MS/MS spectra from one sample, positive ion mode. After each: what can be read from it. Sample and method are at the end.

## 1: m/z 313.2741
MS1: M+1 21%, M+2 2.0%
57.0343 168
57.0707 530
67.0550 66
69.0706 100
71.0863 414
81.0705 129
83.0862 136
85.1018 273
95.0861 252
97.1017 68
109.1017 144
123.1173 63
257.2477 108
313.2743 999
The ion is C19H37O3+. May be an in-source fragment. Estimated probability 1.00. RT = 714 s.
Peak formulas, by exact mass: 313.2743: C19H37O3+ (precursor) | 257.2477: C16H33O2+ loss of C3H4O | 123.1173: C9H15+ | 109.1017: C8H13+ | 97.1017: C7H13+ | 95.0861: C7H11+ | 85.1018: C6H13+ | 83.0862: C6H11+ | 81.0705: C6H9+ | 71.0863: C5H11+ | 69.0706: C5H9+ | 67.0550: C5H7+ | 57.0707: C4H9+ | 57.0343: C3H5O+

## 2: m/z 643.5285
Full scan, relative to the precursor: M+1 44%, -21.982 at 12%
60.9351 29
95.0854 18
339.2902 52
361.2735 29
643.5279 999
Ion C39H72NaO5+, likely [M+Na]+ of C39H72O5; structure open. Estimated probability 0.97. RT = 714 s.
Peak formulas, by exact mass: 643.5279: C39H72NaO5+ (precursor) | 361.2735: C21H38NaO3+ | 339.2902: C21H39O3+ | 95.0854: C7H11+

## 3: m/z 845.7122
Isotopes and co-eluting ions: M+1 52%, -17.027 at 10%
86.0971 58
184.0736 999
The ion is C48H98N2O7P+. Estimated probability 0.98. RT = 714 s.
Peak formulas, by exact mass: 184.0736: C5H15NO4P+ | 86.0971: C5H12N+

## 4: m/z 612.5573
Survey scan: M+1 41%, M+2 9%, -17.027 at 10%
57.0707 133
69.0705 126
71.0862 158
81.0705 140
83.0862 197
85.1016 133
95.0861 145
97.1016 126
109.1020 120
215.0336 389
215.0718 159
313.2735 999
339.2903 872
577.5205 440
DG 16:0_18:1, C37H70O5, [M+NH4]+; diacylglycerol by its class-specific fragments. Double-bond positions are not determined. RT = 715 s.
Peak formulas, by exact mass: 577.5205: C37H69O4+ loss of H2O + NH3 | 339.2903: C21H39O3+ | 109.1020: C8H13+ | 97.1016: C7H13+ | 95.0861: C7H11+ | 85.1016: C6H13+ | 83.0862: C6H11+ | 81.0705: C6H9+ | 71.0862: C5H11+ | 69.0705: C5H9+ | 57.0707: C4H9+

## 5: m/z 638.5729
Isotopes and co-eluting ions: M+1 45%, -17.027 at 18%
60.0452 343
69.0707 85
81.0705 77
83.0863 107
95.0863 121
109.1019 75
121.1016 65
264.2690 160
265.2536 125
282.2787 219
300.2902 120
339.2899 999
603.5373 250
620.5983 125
The ion is C39H76NO5+. Estimated probability 1.00. RT = 715 s.
Peak formulas, by exact mass: 603.5373: C39H71O4+ loss of H2O + NH3 | 339.2899: C21H39O3+ | 300.2902: C18H38NO2+ | 265.2536: C18H33O+ | 264.2690: C18H34N+ | 121.1016: C9H13+ | 109.1019: C8H13+ | 95.0863: C7H11+ | 83.0863: C6H11+ | 81.0705: C6H9+ | 69.0707: C5H9+

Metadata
Organism: Danio rerio
Mass spectrometer: Thermo Q Exactive HF-X Orbitrap
Time: 4 weeks
Genotype: tango2 mutant
Method: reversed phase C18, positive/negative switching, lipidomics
Material: muscle
Sample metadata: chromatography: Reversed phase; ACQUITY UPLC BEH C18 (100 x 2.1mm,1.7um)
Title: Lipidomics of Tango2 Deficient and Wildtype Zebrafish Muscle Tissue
